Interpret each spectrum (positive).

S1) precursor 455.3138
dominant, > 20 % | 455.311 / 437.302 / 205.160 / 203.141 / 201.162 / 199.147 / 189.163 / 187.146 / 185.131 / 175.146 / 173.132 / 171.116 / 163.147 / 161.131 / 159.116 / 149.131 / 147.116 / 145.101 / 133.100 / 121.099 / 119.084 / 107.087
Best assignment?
Composition C29H43O4+; not identified further. Retention time: 441 s.
Fragment ions: 133.100 C10H13+; 145.101 C11H13+; 147.116 C11H15+; 149.131 C11H17+; 159.116 C12H15+; 161.131 C12H17+; 163.147 C12H19+; 171.116 C13H15+; 173.132 C13H17+; 175.146 C13H19+; 185.131 C14H17+; 187.146 C14H19+; 189.163 C14H21+; 199.147 C15H19+; 201.162 C15H21+; 203.141 C14H19O+; 437.302 C29H41O3+ (H2O lost); 455.311 C29H43O4+ (precursor)

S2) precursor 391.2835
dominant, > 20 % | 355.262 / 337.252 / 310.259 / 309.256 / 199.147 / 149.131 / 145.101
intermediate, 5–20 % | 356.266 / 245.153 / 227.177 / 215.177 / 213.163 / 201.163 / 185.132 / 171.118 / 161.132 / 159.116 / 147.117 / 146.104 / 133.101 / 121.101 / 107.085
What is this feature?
Neutral formula C24H38O4 ([M+H]+); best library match 12-Ketolithocholic acid, SMILES C1CC2C3CCC4CC(O)CCC4(C)C3CC(=O)C2(C)C1C(C)CCC(=O)O. Retention time: 445 s.
Fragment ions: 107.085 C8H11+; 121.101 C9H13+; 133.101 C10H13+; 145.101 C11H13+; 147.117 C11H15+; 149.131 C11H17+; 159.116 C12H15+; 161.132 C12H17+; 185.132 C14H17+; 199.147 C15H19+; 201.163 C15H21+; 213.163 C16H21+; 215.177 C16H23+; 227.177 C17H23+; 245.153 C16H21O2+; 309.256 C23H33+ (CH6O4 lost); 337.252 C24H33O+ (3 H2O lost); 355.262 C24H35O2+ (2 H2O lost)

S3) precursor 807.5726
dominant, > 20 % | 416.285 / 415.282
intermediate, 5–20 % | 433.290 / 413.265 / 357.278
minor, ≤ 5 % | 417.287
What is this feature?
Composition C48H80NaO8+; not identified further. Class: Steroids and steroid derivatives. Retention time: 476 s.
Fragment ions: 357.278 C24H37O2+; 433.290 C24H42NaO5+

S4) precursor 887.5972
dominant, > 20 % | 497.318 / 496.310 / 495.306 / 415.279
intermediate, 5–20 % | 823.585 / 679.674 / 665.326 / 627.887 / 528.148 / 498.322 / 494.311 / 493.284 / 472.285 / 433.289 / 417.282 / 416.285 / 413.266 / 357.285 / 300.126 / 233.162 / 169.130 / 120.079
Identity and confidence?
No annotation. Retention time: 486 s.

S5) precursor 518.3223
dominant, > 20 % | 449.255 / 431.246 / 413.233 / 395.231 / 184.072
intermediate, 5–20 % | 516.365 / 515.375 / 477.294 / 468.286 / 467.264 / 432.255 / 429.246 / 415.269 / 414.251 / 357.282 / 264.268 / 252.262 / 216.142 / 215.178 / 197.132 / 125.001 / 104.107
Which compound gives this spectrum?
Level 3: LPC 18:3 | C26H48NO7P | [M+H]+. Retention time: 487 s.
Fragment ions: 104.107 C5H14NO+; 184.072 C5H15NO4P+; 197.132 C15H17+; 215.178 C16H23+; 264.268 C18H34N+; 413.233 C21H36NO5P+•; 468.286 C25H43NO5P+ (CH6O2 lost); 477.294 C24H46O7P+ (C2H3N lost)

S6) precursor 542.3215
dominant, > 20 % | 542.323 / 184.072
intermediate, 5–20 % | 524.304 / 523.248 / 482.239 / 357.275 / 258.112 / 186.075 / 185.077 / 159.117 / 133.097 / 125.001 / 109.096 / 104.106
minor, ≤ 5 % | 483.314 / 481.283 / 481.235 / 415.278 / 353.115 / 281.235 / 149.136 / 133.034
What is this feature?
Fragments are those of a lysophosphatidylcholine. Mass fits LPC 20:5, C28H48NO7P, as [M+H]+. The chain is known only by its carbons and double bonds. Retention time: 490 s.
Fragment ions: 104.106 C5H14NO+; 159.117 C12H15+; 184.072 C5H15NO4P+; 258.112 C15H16NO3+; 357.275 C24H37O2+; 542.323 C28H49NO7P+ (precursor)

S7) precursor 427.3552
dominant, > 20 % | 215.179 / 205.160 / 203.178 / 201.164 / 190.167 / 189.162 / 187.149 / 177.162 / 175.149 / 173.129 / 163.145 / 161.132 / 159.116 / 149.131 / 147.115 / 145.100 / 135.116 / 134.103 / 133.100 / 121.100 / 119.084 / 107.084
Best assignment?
Composition C29H47O2+; not identified further. Retention time: 513 s.
Fragment ions: 119.084 C9H11+; 121.100 C9H13+; 133.100 C10H13+; 135.116 C10H15+; 145.100 C11H13+; 159.116 C12H15+; 161.132 C12H17+; 177.162 C13H21+; 189.162 C14H21+; 201.164 C15H21+; 203.178 C15H23+; 215.179 C16H23+

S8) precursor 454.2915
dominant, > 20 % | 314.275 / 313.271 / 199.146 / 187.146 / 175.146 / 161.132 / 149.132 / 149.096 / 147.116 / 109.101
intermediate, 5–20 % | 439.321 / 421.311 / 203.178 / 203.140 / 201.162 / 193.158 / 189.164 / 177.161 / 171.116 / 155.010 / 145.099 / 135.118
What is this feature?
Level 3: LPE 16:0 | C21H44NO7P | [M+H]+. Branching and the place of the chain on the backbone are not determined. Retention time: 519 s.
Fragment ions: 109.101 C8H13+; 147.116 C11H15+; 149.096 C10H13O+; 149.132 C11H17+; 155.010 C3H8O5P+; 161.132 C12H17+; 171.116 C13H15+; 193.158 C13H21O+; 199.146 C15H19+; 201.162 C15H21+; 203.178 C15H23+; 313.271 C19H37O3+

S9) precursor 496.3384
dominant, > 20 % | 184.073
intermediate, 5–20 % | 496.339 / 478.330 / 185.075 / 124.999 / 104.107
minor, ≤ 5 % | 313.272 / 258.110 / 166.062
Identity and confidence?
LPC 16:0, C24H50NO7P, [M+H]+; lysophosphatidylcholine by its class-specific fragments. The spectrum gives chain length, not branching or attachment site. Retention time: 522 s.
Fragment ions: 104.107 C5H14NO+; 124.999 C2H6O4P+; 166.062 C5H13NO3P+; 184.073 C5H15NO4P+; 313.272 C19H37O3+; 478.330 C24H49NO6P+ (H2O lost); 496.339 C24H51NO7P+ (precursor)

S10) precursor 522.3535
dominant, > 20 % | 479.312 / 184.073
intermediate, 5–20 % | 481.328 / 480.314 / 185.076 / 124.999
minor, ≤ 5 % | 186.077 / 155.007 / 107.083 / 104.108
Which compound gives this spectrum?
Lipid: LPC 18:1 (C26H52NO7P, [M+H]+). Retention time: 530 s.
Fragment ions: 124.999 C2H6O4P+; 184.073 C5H15NO4P+; 479.312 C24H48O7P+ (C2H5N lost); 481.328 C24H50O7P+ (C2H3N lost)

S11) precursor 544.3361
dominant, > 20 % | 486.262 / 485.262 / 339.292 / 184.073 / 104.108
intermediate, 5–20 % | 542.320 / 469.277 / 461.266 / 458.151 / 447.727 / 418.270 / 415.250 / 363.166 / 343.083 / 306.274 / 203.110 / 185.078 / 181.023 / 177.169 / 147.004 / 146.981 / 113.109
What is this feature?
Composition C26H52NNaO7P+; not identified further. Retention time: 537 s.
Fragment ions: 146.981 C2H5NaO4P+; 181.023 C3H11NaO5P+; 339.292 C24H37N+•; 461.266 C23H42O7P+ (C3H10NNa lost); 485.262 C23H43NaO7P+ (C3H9N lost)

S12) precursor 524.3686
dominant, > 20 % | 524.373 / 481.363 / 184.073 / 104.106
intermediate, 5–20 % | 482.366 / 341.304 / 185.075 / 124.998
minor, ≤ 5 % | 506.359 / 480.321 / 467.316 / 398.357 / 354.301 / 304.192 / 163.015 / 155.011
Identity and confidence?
Fragments are those of a lysophosphatidylcholine. Mass fits LPC 18:0, C26H54NO7P, as [M+H]+. The spectrum gives chain length, not branching or attachment site. Retention time: 567 s.
Fragment ions: 104.106 C5H14NO+; 184.073 C5H15NO4P+; 341.304 C21H41O3+; 481.363 C25H54O6P+ (HNCO lost); 506.359 C26H53NO6P+ (H2O lost); 524.373 C26H55NO7P+ (precursor)

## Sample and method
Organism: Mus musculus
Instrument: maXis
Preparation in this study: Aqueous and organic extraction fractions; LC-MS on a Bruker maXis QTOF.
Run details: extract: aqueous; material: stool
Study: Mouse dataset
